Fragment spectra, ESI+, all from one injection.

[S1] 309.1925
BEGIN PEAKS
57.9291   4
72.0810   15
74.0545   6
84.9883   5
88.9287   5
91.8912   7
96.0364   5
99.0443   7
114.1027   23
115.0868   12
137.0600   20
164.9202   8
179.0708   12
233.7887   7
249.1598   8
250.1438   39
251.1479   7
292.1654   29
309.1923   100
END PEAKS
Likely formula C15H24N4O3 ([M+H]+, ion C15H25N4O3+). RT = 1.8 min.
Possible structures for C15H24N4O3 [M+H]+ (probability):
COc1cc(CCC(=O)NCCCCNC(=N)N)ccc1O (in silico) 13%
COc1ccc(CCC(=O)NCCCCNC(=N)N)cc1O (in silico) 7%
not listed 80%
Annotated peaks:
309.1923 C15H25N4O3+ precursor
292.1654 C15H22N3O3+ (loss of NH3)
250.1438 C14H20NO3+ (loss of CH5N3)
249.1598 C14H21N2O2+ (loss of CH4N2O)
179.0708 C10H11O3+ (loss of C5H14N4)
137.0600 C8H9O2+ (loss of C7H16N4O)
115.0868 C5H11N2O+ (loss of C10H14N2O2)
114.1027 C5H12N3+ (loss of C10H13NO3)
99.0443 C5H7O2+
72.0810 C4H10N+

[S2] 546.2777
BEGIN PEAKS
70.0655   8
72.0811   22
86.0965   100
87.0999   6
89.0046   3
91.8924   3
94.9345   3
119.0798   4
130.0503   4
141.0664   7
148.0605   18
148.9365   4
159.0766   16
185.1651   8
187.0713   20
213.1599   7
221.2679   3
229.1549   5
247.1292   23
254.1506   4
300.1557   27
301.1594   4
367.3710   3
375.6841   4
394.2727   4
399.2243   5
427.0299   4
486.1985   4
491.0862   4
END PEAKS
Likely formula C23H39N5O10 ([M+H]+, ion C23H40N5O10+). Class: Carboxylic acids and derivatives. RT = 2.0 min.
Possible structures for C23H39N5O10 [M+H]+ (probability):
CCC(C)C(NC(=O)C(CCC(=O)O)NC(=O)CN)C(=O)NC(C(=O)NC(CCC(=O)O)C(=O)O)C(C)C (in silico) 13%
not listed 87%
Annotated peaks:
300.1557 C13H22N3O5+
254.1506 C12H20N3O3+
247.1292 C10H19N2O5+
229.1549 C11H21N2O3+
213.1599 C11H21N2O2+
187.0713 C7H11N2O4+
185.1651 C10H21N2O+
159.0766 C6H11N2O3+
148.0605 C5H10NO4+
141.0664 C6H9N2O2+
130.0503 C5H8NO3+
86.0965 C5H12N+
72.0811 C4H10N+
70.0655 C4H8N+

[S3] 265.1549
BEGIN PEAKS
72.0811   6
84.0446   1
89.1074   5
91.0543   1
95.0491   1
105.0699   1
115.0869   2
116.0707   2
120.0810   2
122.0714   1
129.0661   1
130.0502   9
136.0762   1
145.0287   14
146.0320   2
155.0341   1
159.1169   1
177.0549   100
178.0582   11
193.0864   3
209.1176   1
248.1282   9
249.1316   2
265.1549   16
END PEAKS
Putatively Feruloylputrescine (C14H20N2O3, [M+H]+): NCCCCNC(=O)C=Cc1ccc(O)c(OC)c1. Belongs to Phenylpropanoids and polyketides > Cinnamic acids and derivatives. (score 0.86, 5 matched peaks). RT = 2.1 min.
Annotated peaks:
265.1549 C14H21N2O3+ precursor
248.1282 C14H18NO3+ (loss of NH3)
177.0549 C10H9O3+ feruloyl acylium
145.0287 C9H5O2+ (loss of C5H16N2O)
115.0869 C5H11N2O+ from *C(=O)NCCCCN
89.1074 C4H13N2+ from *NCCCCN
72.0811 C4H10N+ from *CCCCN

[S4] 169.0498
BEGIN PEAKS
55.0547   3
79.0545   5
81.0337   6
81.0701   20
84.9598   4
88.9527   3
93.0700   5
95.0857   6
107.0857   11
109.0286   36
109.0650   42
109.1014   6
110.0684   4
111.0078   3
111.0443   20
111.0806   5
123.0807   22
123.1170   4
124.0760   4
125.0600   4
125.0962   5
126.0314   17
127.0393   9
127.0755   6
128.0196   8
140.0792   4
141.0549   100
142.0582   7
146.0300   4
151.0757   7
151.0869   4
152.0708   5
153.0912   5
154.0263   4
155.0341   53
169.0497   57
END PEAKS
Likely formula C8H8O4 ([M+H]+, ion C8H9O4+). RT = 2.1 min.
Possible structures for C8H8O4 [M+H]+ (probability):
2,6-Dimethoxyquinone, COC1=CC(=O)C=C(OC)C1=O 18%
2,5-Dimethoxy-1,4-benzoquinone, COC1=CC(=O)C(OC)=CC1=O 14%
4,5-dimethoxycyclohexa-3,5-diene-1,2-dione, COC1=CC(=O)C(=O)C=C1OC 5%
3,5-dimethoxycyclohexa-3,5-diene-1,2-dione, COC1=CC(=O)C(=O)C(OC)=C1 4%
not listed 59%
Annotated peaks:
169.0497 C8H9O4+ precursor
155.0341 C7H7O4+ (loss of CH2)
141.0549 C7H9O3+ (loss of CO)
127.0393 C6H7O3+ (loss of C2H2O)
126.0314 C6H6O3+•
111.0443 C6H7O2+ (loss of C2H2O2)
109.0286 C6H5O2+ (loss of C2H4O2)
81.0701 C6H9+ (loss of C2O4)
81.0337 C5H5O+ (loss of C3H4O3)
79.0545 C6H7+ (loss of C2H2O4)

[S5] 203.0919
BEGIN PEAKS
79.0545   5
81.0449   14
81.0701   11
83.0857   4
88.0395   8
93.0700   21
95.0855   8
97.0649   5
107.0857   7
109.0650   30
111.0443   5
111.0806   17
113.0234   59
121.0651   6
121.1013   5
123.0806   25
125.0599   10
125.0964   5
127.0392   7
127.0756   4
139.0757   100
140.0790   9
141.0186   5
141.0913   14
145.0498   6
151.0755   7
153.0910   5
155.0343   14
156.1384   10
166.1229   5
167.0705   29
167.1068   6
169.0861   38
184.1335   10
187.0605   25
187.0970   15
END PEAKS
Ion formula probably C9H15O5+. RT = 2.1 min.
Annotated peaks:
187.0605 C8H11O5+ (loss of CH4)
167.0705 C9H11O3+ (loss of 2 H2O)
155.0343 C7H7O4+ (loss of C2H8O)
145.0498 C6H9O4+ (loss of C3H6O)
141.0913 C8H13O2+ (loss of CH2O3)
141.0186 C6H5O4+ (loss of C3H10O)
139.0757 C8H11O2+ (loss of CH2O2 + H2O)
127.0756 C7H11O2+ (loss of C2H4O3)
127.0392 C6H7O3+ (loss of C3H8O2)
125.0964 C8H13O+ (loss of CH2O4)
125.0599 C7H9O2+ (loss of C2H6O3)
123.0806 C8H11O+ (loss of CH4O4)
121.0651 C8H9O+ (loss of CH6O4)
113.0234 C5H5O3+ (loss of C4H10O2)
111.0806 C7H11O+ (loss of C2H4O4)
111.0443 C6H7O2+ (loss of C3H8O3)
109.0650 C7H9O+ (loss of C2H6O4)
107.0857 C8H11+ (loss of CH4O5)
97.0649 C6H9O+ (loss of C3H6O4)
95.0855 C7H11+ (loss of C2H4O5)
93.0700 C7H9+ (loss of C2H6O5)
83.0857 C6H11+ (loss of C3H4O5)
81.0701 C6H9+ (loss of C3H6O5)
79.0545 C6H7+ (loss of C3H8O5)

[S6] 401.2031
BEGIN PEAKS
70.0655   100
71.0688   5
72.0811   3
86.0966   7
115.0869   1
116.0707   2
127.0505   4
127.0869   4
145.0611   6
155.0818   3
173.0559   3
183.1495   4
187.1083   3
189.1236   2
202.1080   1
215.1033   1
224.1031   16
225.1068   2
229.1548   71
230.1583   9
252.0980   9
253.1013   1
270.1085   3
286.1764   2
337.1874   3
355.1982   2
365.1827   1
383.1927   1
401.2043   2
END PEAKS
Likely formula C17H28N4O7 ([M+H]+, ion C17H29N4O7+). Class: Polypeptides. RT = 2.2 min.
Possible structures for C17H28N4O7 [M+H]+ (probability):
CCC(C)C(NC(=O)C1CCCN1C(=O)CNC(=O)C(N)CC(=O)O)C(=O)O (in silico) 9%
CC(C)CC(NC(=O)C1CCCN1C(=O)CNC(=O)C(N)CC(=O)O)C(=O)O (in silico) 4%
not listed 87%
Annotated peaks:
401.2043 C17H29N4O7+ precursor
252.0980 C11H14N3O4+ (loss of C6H15NO3)
229.1548 C11H21N2O3+ (loss of C6H8N2O4)
224.1031 C10H14N3O3+ (loss of C7H15NO4)
183.1495 C10H19N2O+
145.0611 C5H9N2O3+
127.0869 C6H11N2O+
127.0505 C5H7N2O2+
86.0966 C5H12N+
70.0655 C4H8N+

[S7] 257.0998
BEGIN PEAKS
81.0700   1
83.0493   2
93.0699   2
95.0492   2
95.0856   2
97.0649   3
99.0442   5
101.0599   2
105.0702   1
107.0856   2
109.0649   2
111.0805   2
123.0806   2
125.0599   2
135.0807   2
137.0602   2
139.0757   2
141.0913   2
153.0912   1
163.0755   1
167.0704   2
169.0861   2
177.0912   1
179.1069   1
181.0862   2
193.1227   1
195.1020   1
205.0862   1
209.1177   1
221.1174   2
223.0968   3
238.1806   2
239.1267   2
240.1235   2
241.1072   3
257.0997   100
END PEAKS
Likely formula C10H18O6 ([M+Na]+, ion C10H18NaO6+). Another ion of the same compound would help confirm this. RT = 2.2 min.
Annotated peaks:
257.0997 C10H18NaO6+ precursor
181.0862 C10H13O3+ (loss of H5NaO3)
169.0861 C9H13O3+ (loss of CH5NaO3)
167.0704 C9H11O3+ (loss of CH7NaO3)
163.0755 C10H11O2+ (loss of H7NaO4)
153.0912 C9H13O2+ (loss of CH5NaO4)
141.0913 C8H13O2+ (loss of C2H5NaO4)
139.0757 C8H11O2+ (loss of C2H7NaO4)
137.0602 C8H9O2+ (loss of C2H9NaO4)
135.0807 C9H11O+ (loss of CH7NaO5)
125.0599 C7H9O2+ (loss of C3H9NaO4)
123.0806 C8H11O+ (loss of C2H7NaO5)
111.0805 C7H11O+ (loss of C3H7NaO5)
109.0649 C7H9O+ (loss of C3H9NaO5)
107.0856 C8H11+ (loss of C2H7NaO6)
105.0702 C8H9+ (loss of C2H9NaO6)
101.0599 C5H9O2+ (loss of C5H9NaO4)
99.0442 C5H7O2+ (loss of C5H11NaO4)
97.0649 C6H9O+ (loss of C4H9NaO5)
95.0856 C7H11+ (loss of C3H7NaO6)
95.0492 C6H7O+ (loss of C4H11NaO5)
93.0699 C7H9+ (loss of C3H9NaO6)
83.0493 C5H7O+ (loss of C5H11NaO5)
81.0700 C6H9+ (loss of C4H9NaO6)

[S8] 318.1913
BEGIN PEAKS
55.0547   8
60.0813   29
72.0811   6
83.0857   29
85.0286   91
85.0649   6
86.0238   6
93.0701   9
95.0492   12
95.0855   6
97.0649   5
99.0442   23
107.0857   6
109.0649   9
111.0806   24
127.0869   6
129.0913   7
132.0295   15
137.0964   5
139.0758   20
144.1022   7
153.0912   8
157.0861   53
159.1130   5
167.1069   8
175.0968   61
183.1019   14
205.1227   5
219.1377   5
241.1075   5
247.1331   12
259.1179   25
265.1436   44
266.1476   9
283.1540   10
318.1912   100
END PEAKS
[M+H]+ of CAR 8:1;O2, C15H27NO6 (rule-based lipid annotation). Only the carbons, unsaturation and extra oxygens of the chain are known. RT = 2.3 min.
Annotated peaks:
318.1912 C15H28NO6+ precursor
283.1540 C15H23O5+ (loss of H2O + NH3)
265.1436 C15H21O4+ (loss of 2 H2O + NH3)
259.1179 C12H19O6+ (loss of C3H9N)
247.1331 C15H19O3+ (loss of H9NO3)
241.1075 C12H17O5+ (loss of C3H11NO)
219.1377 C14H19O2+ (loss of CH9NO4)
205.1227 C13H17O2+ (loss of C2H11NO4)
183.1019 C10H15O3+ (loss of C5H13NO3)
175.0968 C8H15O4+ (loss of C7H13NO2)
167.1069 C10H15O2+ (loss of C5H13NO4)
157.0861 C8H13O3+ (loss of C7H15NO3)
153.0912 C9H13O2+ (loss of C6H15NO4)
144.1022 C7H14NO2+ (loss of C8H14O4)
139.0758 C8H11O2+ (loss of C7H17NO4)
137.0964 C9H13O+ (loss of C6H15NO5)
132.0295 C4H6NO4+ (loss of C11H22O2)
129.0913 C7H13O2+ (loss of C8H15NO4)
111.0806 C7H11O+
109.0649 C7H9O+
107.0857 C8H11+
99.0442 C5H7O2+
97.0649 C6H9O+
95.0855 C7H11+
95.0492 C6H7O+
93.0701 C7H9+
86.0238 C3H4NO2+
85.0649 C5H9O+
85.0286 C4H5O2+
83.0857 C6H11+
72.0811 C4H10N+
60.0813 C3H10N+
55.0547 C4H7+

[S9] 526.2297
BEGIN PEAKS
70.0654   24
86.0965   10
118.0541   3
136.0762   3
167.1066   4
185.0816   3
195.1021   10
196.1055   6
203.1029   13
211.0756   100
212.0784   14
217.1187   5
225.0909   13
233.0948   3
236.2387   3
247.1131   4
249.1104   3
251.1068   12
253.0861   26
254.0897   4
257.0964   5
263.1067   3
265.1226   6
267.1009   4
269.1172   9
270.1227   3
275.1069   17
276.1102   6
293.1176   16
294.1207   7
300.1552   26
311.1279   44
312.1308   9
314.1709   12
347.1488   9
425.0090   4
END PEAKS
Composition C25H36NO11+; not identified further. RT = 2.3 min.
Annotated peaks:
347.1488 C19H23O6+ (loss of C6H13NO5)
275.1069 C19H15O2+
269.1172 C17H17O3+
265.1226 C18H17O2+
257.0964 C19H13O+
253.0861 C16H13O3+
251.1068 C17H15O2+
225.0909 C15H13O2+
211.0756 C14H11O2+
195.1021 C11H15O3+

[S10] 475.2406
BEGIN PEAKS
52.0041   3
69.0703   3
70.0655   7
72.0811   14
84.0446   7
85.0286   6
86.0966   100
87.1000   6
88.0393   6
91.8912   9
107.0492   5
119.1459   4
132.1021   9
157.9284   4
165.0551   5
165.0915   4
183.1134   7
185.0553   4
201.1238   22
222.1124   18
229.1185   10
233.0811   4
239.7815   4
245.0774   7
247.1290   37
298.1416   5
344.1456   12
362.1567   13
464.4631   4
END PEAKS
Likely formula C20H34N4O9 ([M+H]+, ion C20H35N4O9+). Class: Polypeptides. RT = 2.4 min.
Annotated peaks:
362.1567 C14H24N3O8+ (loss of C6H11NO)
344.1456 C14H22N3O7+ (loss of C6H13NO2)
247.1290 C10H19N2O5+
245.0774 C9H13N2O6+
233.0811 C13H13O4+
229.1185 C10H17N2O4+
222.1124 C12H16NO3+
201.1238 C9H17N2O3+
185.0553 C7H9N2O4+
183.1134 C9H15N2O2+
165.0551 C9H9O3+
132.1021 C6H14NO2+
107.0492 C7H7O+
88.0393 C3H6NO2+
86.0966 C5H12N+
85.0286 C4H5O2+
84.0446 C4H6NO+
72.0811 C4H10N+
70.0655 C4H8N+

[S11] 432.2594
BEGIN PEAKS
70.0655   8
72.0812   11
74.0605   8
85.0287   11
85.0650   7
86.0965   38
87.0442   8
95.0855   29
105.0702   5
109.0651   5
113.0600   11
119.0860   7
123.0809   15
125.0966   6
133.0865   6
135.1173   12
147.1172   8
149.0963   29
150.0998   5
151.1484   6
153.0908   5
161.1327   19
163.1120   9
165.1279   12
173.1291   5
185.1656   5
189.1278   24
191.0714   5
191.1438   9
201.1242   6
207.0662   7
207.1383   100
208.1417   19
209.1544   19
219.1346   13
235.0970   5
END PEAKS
Composition C21H38NO8+; not identified further. RT = 2.4 min.
Annotated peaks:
235.0970 C13H15O4+ (loss of C8H23NO4)
209.1544 C13H21O2+
207.1383 C13H19O2+
207.0662 C11H11O4+
191.1438 C13H19O+
191.0714 C11H11O3+
189.1278 C13H17O+
165.1279 C11H17O+
163.1120 C11H15O+
161.1327 C12H17+
153.0908 C9H13O2+
151.1484 C11H19+
149.0963 C10H13O+
147.1172 C11H15+
135.1173 C10H15+
133.0865 C6H13O3+
125.0966 C8H13O+
123.0809 C8H11O+
119.0860 C9H11+
113.0600 C6H9O2+
109.0651 C7H9O+
105.0702 C8H9+
95.0855 C7H11+
87.0442 C4H7O2+
85.0650 C5H9O+
85.0287 C4H5O2+

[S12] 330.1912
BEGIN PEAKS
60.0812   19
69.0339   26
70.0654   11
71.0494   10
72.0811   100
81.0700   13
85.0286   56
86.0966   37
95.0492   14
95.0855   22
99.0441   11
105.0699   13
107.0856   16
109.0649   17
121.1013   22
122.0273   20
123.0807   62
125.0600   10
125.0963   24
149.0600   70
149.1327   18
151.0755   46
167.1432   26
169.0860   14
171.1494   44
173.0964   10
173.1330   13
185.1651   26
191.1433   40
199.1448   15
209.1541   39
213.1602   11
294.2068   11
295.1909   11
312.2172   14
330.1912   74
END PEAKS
Lipid: CAR 9:2;O2 (C16H27NO6, [M+H]+). RT = 2.4 min.
Annotated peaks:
330.1912 C16H28NO6+ precursor
209.1541 C13H21O2+ (loss of C3H7NO4)
191.1433 C13H19O+ (loss of C3H9NO5)
173.1330 C13H17+ (loss of C3H11NO6)
173.0964 C12H13O+ (loss of C4H15NO5)
169.0860 C9H13O3+ (loss of C7H15NO3)
167.1432 C11H19O+ (loss of C5H9NO5)
151.0755 C9H11O2+ (loss of C7H17NO4)
149.1327 C11H17+ (loss of C5H11NO6)
149.0600 C9H9O2+ (loss of C7H19NO4)
125.0963 C8H13O+
125.0600 C7H9O2+
123.0807 C8H11O+
121.1013 C9H13+
109.0649 C7H9O+
107.0856 C8H11+
105.0699 C8H9+
99.0441 C5H7O2+
95.0855 C7H11+
95.0492 C6H7O+
86.0966 C5H12N+
85.0286 C4H5O2+
81.0700 C6H9+
72.0811 C4H10N+
71.0494 C4H7O+
70.0654 C4H8N+
69.0339 C4H5O+
60.0812 C3H10N+

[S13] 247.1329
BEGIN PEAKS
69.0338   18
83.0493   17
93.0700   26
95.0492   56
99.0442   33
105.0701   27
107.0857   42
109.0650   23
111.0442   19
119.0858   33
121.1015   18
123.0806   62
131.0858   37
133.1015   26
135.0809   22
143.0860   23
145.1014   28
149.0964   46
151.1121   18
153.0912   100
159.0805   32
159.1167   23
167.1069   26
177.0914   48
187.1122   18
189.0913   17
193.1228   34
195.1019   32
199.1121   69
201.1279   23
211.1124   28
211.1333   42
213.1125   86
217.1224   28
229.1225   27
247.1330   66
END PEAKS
Composition C15H19O3+; not identified further. RT = 2.5 min.
Annotated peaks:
247.1330 C15H19O3+ precursor
229.1225 C15H17O2+ (loss of H2O)
217.1224 C14H17O2+ (loss of CH2O)
211.1124 C15H15O+ (loss of 2 H2O)
201.1279 C14H17O+ (loss of CH2O2)
199.1121 C14H15O+ (loss of CH4O2)
195.1019 C11H15O3+ (loss of C4H4)
193.1228 C12H17O2+ (loss of C3H2O)
189.0913 C12H13O2+ (loss of C3H6O)
187.1122 C13H15O+ (loss of C2H4O2)
177.0914 C11H13O2+ (loss of C4H6O)
167.1069 C10H15O2+ (loss of C5H4O)
159.1167 C12H15+ (loss of C3H4O3)
159.0805 C11H11O+ (loss of C4H8O2)
153.0912 C9H13O2+ (loss of C6H6O)
151.1121 C10H15O+ (loss of C5H4O2)
149.0964 C10H13O+ (loss of C5H6O2)
145.1014 C11H13+ (loss of C4H6O3)
143.0860 C11H11+ (loss of C4H8O3)
135.0809 C9H11O+ (loss of C6H8O2)
133.1015 C10H13+ (loss of C5H6O3)
131.0858 C10H11+ (loss of C5H8O3)
123.0806 C8H11O+ (loss of C7H8O2)
121.1015 C9H13+ (loss of C6H6O3)
119.0858 C9H11+ (loss of C6H8O3)
111.0442 C6H7O2+ (loss of C9H12O)
109.0650 C7H9O+ (loss of C8H10O2)
107.0857 C8H11+ (loss of C7H8O3)
105.0701 C8H9+ (loss of C7H10O3)
99.0442 C5H7O2+ (loss of C10H12O)
95.0492 C6H7O+ (loss of C9H12O2)
93.0700 C7H9+ (loss of C8H10O3)
83.0493 C5H7O+ (loss of C10H12O2)
69.0338 C4H5O+ (loss of C11H14O2)

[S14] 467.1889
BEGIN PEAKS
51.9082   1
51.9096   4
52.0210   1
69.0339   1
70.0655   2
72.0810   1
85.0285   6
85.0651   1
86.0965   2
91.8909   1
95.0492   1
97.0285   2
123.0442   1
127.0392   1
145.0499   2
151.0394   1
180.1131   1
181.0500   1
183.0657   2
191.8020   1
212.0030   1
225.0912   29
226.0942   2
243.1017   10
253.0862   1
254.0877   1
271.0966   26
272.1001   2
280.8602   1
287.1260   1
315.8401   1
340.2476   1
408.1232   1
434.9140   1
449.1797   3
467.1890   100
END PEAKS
Likely formula C21H32O10 ([M+Na]+, ion C21H32NaO10+). Another ion of the same compound would help confirm this. RT = 2.5 min.
Annotated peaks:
467.1890 C21H32NaO10+ precursor
449.1797 C21H30NaO9+ (loss of H2O)
287.1260 C15H20NaO4+ (loss of C6H12O6)
253.0862 C16H13O3+
243.1017 C15H15O3+
225.0912 C15H13O2+
183.0657 C9H11O4+
145.0499 C6H9O4+
127.0392 C6H7O3+
97.0285 C5H5O2+
85.0285 C4H5O2+

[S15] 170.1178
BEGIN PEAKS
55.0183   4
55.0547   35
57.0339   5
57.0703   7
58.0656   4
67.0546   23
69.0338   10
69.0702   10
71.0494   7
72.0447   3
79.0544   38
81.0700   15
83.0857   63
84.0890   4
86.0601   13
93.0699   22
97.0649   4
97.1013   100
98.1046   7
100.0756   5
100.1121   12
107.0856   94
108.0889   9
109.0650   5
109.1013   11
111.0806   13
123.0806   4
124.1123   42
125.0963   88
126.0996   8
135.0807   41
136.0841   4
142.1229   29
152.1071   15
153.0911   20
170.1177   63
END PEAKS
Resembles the [M+H-H2O]+ spectrum of Azelaic acid (O=C(O)CCCCCCCC(=O)O, m/z 171.1016); the precursor differs by +HN -O. 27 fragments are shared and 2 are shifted. Ion formula C9H16NO2+. The scaffold is a hypothesis. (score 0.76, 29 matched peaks). RT = 2.5 min.
Annotated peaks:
170.1177 C9H16NO2+ precursor
153.0911 C9H13O2+ (loss of NH3)
152.1071 C9H14NO+ (loss of H2O)
135.0807 C9H11O+ (loss of H2O + NH3)
125.0963 C8H13O+ (loss of CH3NO)
124.1123 C8H14N+ (loss of CH2O2)
111.0806 C7H11O+ (loss of C2H5NO)
109.0650 C7H9O+ (loss of C2H7NO)
107.0856 C8H11+ (loss of CH5NO2)
100.1121 C6H14N+ (loss of C3H2O2)
97.1013 C7H13+ (loss of C2H3NO2)
93.0699 C7H9+ (loss of C2H7NO2)
83.0857 C6H11+ (loss of C3H5NO2)
81.0700 C6H9+ (loss of C3H7NO2)
79.0544 C6H7+ (loss of C3H9NO2)
72.0447 C3H6NO+ (loss of C6H10O)
69.0702 C5H9+ (loss of C4H7NO2)
69.0338 C4H5O+ (loss of C5H11NO)
67.0546 C5H7+ (loss of C4H9NO2)
58.0656 C3H8N+ (loss of C6H8O2)
57.0339 C3H5O+ (loss of C6H11NO)
55.0547 C4H7+ (loss of C5H9NO2)
55.0183 C3H3O+ (loss of C6H13NO)

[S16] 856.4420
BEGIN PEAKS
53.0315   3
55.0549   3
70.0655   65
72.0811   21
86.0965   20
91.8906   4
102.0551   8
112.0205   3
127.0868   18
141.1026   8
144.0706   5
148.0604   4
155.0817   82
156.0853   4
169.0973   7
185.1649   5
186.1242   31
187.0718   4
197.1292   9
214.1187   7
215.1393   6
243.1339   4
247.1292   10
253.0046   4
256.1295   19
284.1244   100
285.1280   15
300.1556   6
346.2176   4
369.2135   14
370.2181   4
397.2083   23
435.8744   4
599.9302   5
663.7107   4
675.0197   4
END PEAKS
Likely formula C37H61N9O14 ([M+H]+, ion C37H62N9O14+). Class: Carboxylic acids and derivatives. RT = 2.6 min.
Annotated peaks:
346.2176 C24H28NO+
300.1556 C13H22N3O5+
284.1244 C12H18N3O5+
256.1295 C11H18N3O4+
247.1292 C10H19N2O5+
243.1339 C11H19N2O4+
215.1393 C10H19N2O3+
214.1187 C9H16N3O3+
197.1292 C10H17N2O2+
186.1242 C8H16N3O2+
185.1649 C10H21N2O+
169.0973 C8H13N2O2+
155.0817 C7H11N2O2+
141.1026 C7H13N2O+
127.0868 C6H11N2O+
102.0551 C4H8NO2+
86.0965 C5H12N+
72.0811 C4H10N+
70.0655 C4H8N+

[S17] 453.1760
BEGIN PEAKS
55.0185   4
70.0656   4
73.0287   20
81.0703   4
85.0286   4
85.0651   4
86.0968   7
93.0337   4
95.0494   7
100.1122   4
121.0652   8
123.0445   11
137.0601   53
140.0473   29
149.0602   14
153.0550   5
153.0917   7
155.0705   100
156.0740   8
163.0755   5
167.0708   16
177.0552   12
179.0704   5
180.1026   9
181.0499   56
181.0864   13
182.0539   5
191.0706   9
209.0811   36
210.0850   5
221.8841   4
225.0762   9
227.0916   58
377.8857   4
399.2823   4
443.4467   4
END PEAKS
Composition C22H29O10+; not identified further. Class: Organooxygen compounds. RT = 2.8 min.
Annotated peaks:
227.0916 C11H15O5+
225.0762 C11H13O5+
209.0811 C11H13O4+
191.0706 C11H11O3+
181.0864 C10H13O3+
181.0499 C9H9O4+
179.0704 C10H11O3+
177.0552 C10H9O3+
167.0708 C9H11O3+
163.0755 C10H11O2+
155.0705 C8H11O3+
153.0917 C9H13O2+
153.0550 C8H9O3+
149.0602 C9H9O2+
140.0473 C7H8O3+•
137.0601 C8H9O2+
123.0445 C7H7O2+
121.0652 C8H9O+
95.0494 C6H7O+
85.0651 C5H9O+
85.0286 C4H5O2+
81.0703 C6H9+
73.0287 C3H5O2+

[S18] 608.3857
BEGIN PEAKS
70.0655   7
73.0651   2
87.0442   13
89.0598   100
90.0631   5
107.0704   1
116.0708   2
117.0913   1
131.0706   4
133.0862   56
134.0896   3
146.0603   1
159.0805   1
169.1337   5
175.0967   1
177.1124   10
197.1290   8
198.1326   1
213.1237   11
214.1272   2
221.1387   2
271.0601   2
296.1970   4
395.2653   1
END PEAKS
Composition C26H58NO14+; not identified further. Class: Organooxygen compounds. RT = 2.8 min.
Annotated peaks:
177.1124 C8H17O4+
133.0862 C6H13O3+
89.0598 C4H9O2+
87.0442 C4H7O2+

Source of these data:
Sample origin: Homo sapiens
Mass spectrometer: Q Exactive
Study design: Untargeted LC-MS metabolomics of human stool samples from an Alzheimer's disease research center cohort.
Run details: material: stool
Dataset: U19 Stanford ADRC Samples
Keywords: metabolomics, stool samples
Repository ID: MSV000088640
